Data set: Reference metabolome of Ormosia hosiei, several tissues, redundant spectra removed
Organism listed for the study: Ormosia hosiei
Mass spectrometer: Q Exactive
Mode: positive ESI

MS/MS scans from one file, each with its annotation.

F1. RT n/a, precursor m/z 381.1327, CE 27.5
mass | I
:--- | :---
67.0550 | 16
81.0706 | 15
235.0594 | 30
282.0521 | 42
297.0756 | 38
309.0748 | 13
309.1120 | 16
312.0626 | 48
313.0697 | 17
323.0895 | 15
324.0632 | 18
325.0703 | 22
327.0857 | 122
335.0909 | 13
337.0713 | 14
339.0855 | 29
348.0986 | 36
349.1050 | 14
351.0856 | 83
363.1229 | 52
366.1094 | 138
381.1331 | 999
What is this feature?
Likely formula C22H20O6 ([M+H]+, ion C22H21O6+). Confidence 0.98.
Assigned peaks: 67.0550: C5H7+; 81.0706: C6H9+; 235.0594: C12H11O5+; 282.0521: C16H10O5+•; 297.0756: C17H13O5+; 309.0748: C18H13O5+; 309.1120: C19H17O4+; 312.0626: C17H12O6+•; 313.0697: C17H13O6+; 324.0632: C18H12O6+•; 325.0703: C18H13O6+; 327.0857: C18H15O6+; 335.0909: C20H15O5+; 337.0713: C19H13O6+; 339.0855: C19H15O6+; 348.0986: C21H16O5+•; 351.0856: C20H15O6+; 363.1229: C22H19O5+; 366.1094: C21H18O6+•; 381.1331: C22H21O6+ precursor

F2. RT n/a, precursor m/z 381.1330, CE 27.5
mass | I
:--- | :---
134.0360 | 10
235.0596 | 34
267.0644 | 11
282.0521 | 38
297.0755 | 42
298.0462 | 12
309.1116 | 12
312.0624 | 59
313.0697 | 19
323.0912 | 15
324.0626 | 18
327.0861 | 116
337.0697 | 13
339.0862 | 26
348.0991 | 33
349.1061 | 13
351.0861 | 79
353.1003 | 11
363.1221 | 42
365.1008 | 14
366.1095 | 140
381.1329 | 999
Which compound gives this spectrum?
Composition C22H21O6+; not identified further. Confidence 1.00.
Assigned peaks: 235.0596: C12H11O5+; 267.0644: C16H11O4+; 282.0521: C16H10O5+•; 297.0755: C17H13O5+; 309.1116: C19H17O4+; 312.0624: C17H12O6+•; 313.0697: C17H13O6+; 323.0912: C19H15O5+; 324.0626: C18H12O6+•; 327.0861: C18H15O6+; 337.0697: C19H13O6+; 339.0862: C19H15O6+; 348.0991: C21H16O5+•; 349.1061: C21H17O5+; 351.0861: C20H15O6+; 363.1221: C22H19O5+; 365.1008: C21H17O6+; 366.1095: C21H18O6+•; 381.1329: C22H21O6+ precursor

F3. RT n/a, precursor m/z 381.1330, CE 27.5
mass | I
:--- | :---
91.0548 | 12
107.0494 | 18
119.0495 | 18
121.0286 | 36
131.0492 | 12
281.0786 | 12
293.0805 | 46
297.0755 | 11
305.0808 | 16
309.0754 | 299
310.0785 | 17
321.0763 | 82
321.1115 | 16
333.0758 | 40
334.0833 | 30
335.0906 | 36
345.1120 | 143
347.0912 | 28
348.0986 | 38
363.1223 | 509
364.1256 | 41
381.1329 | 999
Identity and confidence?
Composition C22H21O6+; not identified further. Likely class: Isoflavonoids. Confidence 1.00.
Assigned peaks: 121.0286: C7H5O2+; 293.0805: C18H13O4+; 309.0754: C18H13O5+; 321.0763: C19H13O5+; 333.0758: C20H13O5+; 335.0906: C20H15O5+; 345.1120: C22H17O4+; 347.0912: C21H15O5+; 363.1223: C22H19O5+; 381.1329: C22H21O6+ precursor

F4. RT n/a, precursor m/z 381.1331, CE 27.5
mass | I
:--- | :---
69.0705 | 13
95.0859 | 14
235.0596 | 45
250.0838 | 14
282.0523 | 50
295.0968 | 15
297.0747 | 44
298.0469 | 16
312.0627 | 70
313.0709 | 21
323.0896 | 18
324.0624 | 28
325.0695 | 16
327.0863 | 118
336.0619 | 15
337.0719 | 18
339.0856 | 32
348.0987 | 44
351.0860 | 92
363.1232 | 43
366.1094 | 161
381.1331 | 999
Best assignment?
Composition C22H21O6+; not identified further. Confidence 1.00.
Assigned peaks: 69.0705: C5H9+; 95.0859: C7H11+; 235.0596: C12H11O5+; 282.0523: C16H10O5+•; 295.0968: C18H15O4+; 312.0627: C17H12O6+•; 313.0709: C17H13O6+; 324.0624: C18H12O6+•; 327.0863: C18H15O6+; 337.0719: C19H13O6+; 339.0856: C19H15O6+; 348.0987: C21H16O5+•; 351.0860: C20H15O6+; 363.1232: C22H19O5+; 366.1094: C21H18O6+•; 381.1331: C22H21O6+ precursor

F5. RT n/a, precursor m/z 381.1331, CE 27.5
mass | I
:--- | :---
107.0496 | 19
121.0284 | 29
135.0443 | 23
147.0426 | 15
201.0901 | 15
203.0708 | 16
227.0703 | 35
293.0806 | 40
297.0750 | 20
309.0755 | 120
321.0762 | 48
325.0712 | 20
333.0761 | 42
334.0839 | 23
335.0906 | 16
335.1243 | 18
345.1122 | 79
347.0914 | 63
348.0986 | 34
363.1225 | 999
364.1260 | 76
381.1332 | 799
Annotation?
Composition C22H21O6+; not identified further. Confidence 1.00.
Assigned peaks: 293.0806: C18H13O4+; 309.0755: C18H13O5+; 321.0762: C19H13O5+; 333.0761: C20H13O5+; 345.1122: C22H17O4+; 347.0914: C21H15O5+; 363.1225: C22H19O5+; 381.1332: C22H21O6+ precursor

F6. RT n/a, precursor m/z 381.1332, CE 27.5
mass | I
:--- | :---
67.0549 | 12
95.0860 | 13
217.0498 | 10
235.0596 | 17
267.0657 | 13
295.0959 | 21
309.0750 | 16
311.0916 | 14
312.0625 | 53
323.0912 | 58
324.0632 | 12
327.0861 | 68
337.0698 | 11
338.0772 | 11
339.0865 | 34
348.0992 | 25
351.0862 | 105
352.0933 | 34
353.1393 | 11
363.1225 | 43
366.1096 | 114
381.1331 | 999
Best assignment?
Composition C22H21O6+; not identified further. Confidence 1.00.
Assigned peaks: 67.0549: C5H7+; 95.0860: C7H11+; 217.0498: C12H9O4+; 235.0596: C12H11O5+; 267.0657: C16H11O4+; 295.0959: C18H15O4+; 309.0750: C18H13O5+; 311.0916: C18H15O5+; 312.0625: C17H12O6+•; 323.0912: C19H15O5+; 324.0632: C18H12O6+•; 327.0861: C18H15O6+; 337.0698: C19H13O6+; 339.0865: C19H15O6+; 348.0992: C21H16O5+•; 351.0862: C20H15O6+; 352.0933: C20H16O6+•; 353.1393: C21H21O5+; 363.1225: C22H19O5+; 366.1096: C21H18O6+•; 381.1331: C22H21O6+ precursor

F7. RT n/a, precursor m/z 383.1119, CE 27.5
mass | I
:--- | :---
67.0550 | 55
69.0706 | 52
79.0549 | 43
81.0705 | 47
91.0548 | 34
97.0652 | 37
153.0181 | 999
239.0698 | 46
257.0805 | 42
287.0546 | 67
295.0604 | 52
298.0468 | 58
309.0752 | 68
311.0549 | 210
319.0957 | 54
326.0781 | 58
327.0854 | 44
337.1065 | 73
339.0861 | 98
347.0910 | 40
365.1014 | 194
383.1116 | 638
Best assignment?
Composition C21H19O7+; not identified further. Confidence 0.99.
Assigned peaks: 67.0550: C5H7+; 69.0706: C5H9+; 79.0549: C6H7+; 81.0705: C6H9+; 153.0181: C7H5O4+; 239.0698: C15H11O3+; 257.0805: C15H13O4+; 287.0546: C15H11O6+; 295.0604: C17H11O5+; 309.0752: C18H13O5+; 311.0549: C17H11O6+; 319.0957: C20H15O4+; 327.0854: C18H15O6+; 337.1065: C20H17O5+; 339.0861: C19H15O6+; 347.0910: C21H15O5+; 365.1014: C21H17O6+; 383.1116: C21H19O7+ precursor

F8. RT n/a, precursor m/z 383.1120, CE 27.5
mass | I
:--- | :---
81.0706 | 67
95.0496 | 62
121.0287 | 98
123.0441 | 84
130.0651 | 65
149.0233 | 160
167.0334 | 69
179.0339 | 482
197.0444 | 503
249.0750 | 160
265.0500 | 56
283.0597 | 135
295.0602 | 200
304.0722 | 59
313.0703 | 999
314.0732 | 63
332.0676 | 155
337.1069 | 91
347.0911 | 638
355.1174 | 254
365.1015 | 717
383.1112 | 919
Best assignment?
Composition C21H19O7+; not identified further. Confidence 1.00.
Assigned peaks: 81.0706: C6H9+; 95.0496: C6H7O+; 121.0287: C7H5O2+; 123.0441: C7H7O2+; 149.0233: C8H5O3+; 167.0334: C8H7O4+; 179.0339: C9H7O4+; 197.0444: C9H9O5+; 265.0500: C16H9O4+; 283.0597: C16H11O5+; 295.0602: C17H11O5+; 313.0703: C17H13O6+; 332.0676: C20H12O5+•; 337.1069: C20H17O5+; 347.0911: C21H15O5+; 355.1174: C20H19O6+; 365.1015: C21H17O6+; 383.1112: C21H19O7+ precursor

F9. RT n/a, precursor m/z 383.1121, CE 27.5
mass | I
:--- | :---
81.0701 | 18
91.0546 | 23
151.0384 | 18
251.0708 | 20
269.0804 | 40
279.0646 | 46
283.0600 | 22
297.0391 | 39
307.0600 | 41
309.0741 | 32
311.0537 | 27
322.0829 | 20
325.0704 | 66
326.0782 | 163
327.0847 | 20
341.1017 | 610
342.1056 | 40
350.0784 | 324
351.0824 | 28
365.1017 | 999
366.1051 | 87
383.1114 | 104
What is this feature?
Composition C21H19O7+; not identified further. Confidence 0.92.
Assigned peaks: 269.0804: C16H13O4+; 279.0646: C17H11O4+; 307.0600: C18H11O5+; 325.0704: C18H13O6+; 326.0782: C18H14O6+•; 341.1017: C19H17O6+; 350.0784: C20H14O6+•; 365.1017: C21H17O6+; 383.1114: C21H19O7+ precursor

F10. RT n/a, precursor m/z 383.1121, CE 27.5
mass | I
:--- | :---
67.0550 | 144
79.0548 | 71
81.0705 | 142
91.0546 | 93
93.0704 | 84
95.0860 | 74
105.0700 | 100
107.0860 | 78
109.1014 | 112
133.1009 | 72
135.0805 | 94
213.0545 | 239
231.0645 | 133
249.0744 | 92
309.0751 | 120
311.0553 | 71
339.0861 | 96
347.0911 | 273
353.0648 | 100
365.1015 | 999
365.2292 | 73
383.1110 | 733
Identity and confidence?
Composition C21H19O7+; not identified further. Confidence 0.99.
Assigned peaks: 67.0550: C5H7+; 79.0548: C6H7+; 81.0705: C6H9+; 91.0546: C7H7+; 93.0704: C7H9+; 95.0860: C7H11+; 105.0700: C8H9+; 107.0860: C8H11+; 133.1009: C10H13+; 135.0805: C9H11O+; 213.0545: C13H9O3+; 231.0645: C13H11O4+; 309.0751: C18H13O5+; 311.0553: C17H11O6+; 339.0861: C19H15O6+; 347.0911: C21H15O5+; 353.0648: C19H13O7+; 365.1015: C21H17O6+; 383.1110: C21H19O7+ precursor

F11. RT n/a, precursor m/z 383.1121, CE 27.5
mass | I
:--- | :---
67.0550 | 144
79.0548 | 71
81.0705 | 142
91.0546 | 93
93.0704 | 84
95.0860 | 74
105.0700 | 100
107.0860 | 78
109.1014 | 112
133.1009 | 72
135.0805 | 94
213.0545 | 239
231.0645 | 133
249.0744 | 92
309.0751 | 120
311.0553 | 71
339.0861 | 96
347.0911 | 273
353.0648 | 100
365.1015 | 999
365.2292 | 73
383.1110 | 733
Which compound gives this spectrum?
Composition C21H19O7+; not identified further. Confidence 0.99.
Assigned peaks: 67.0550: C5H7+; 79.0548: C6H7+; 81.0705: C6H9+; 91.0546: C7H7+; 93.0704: C7H9+; 95.0860: C7H11+; 105.0700: C8H9+; 107.0860: C8H11+; 133.1009: C10H13+; 135.0805: C9H11O+; 213.0545: C13H9O3+; 231.0645: C13H11O4+; 309.0751: C18H13O5+; 311.0553: C17H11O6+; 339.0861: C19H15O6+; 347.0911: C21H15O5+; 353.0648: C19H13O7+; 365.1015: C21H17O6+; 383.1110: C21H19O7+ precursor

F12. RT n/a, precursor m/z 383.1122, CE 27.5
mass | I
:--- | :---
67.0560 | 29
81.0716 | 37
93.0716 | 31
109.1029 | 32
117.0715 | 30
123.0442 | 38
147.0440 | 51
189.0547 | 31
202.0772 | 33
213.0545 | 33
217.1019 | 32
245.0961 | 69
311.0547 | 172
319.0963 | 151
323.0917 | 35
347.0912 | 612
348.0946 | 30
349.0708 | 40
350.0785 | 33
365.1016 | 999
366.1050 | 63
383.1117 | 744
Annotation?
Composition C21H19O7+; not identified further. Confidence 1.00.
Assigned peaks: 147.0440: C9H7O2+; 245.0961: C18H13O+; 311.0547: C17H11O6+; 319.0963: C20H15O4+; 347.0912: C21H15O5+; 349.0708: C20H13O6+; 365.1016: C21H17O6+; 383.1117: C21H19O7+ precursor
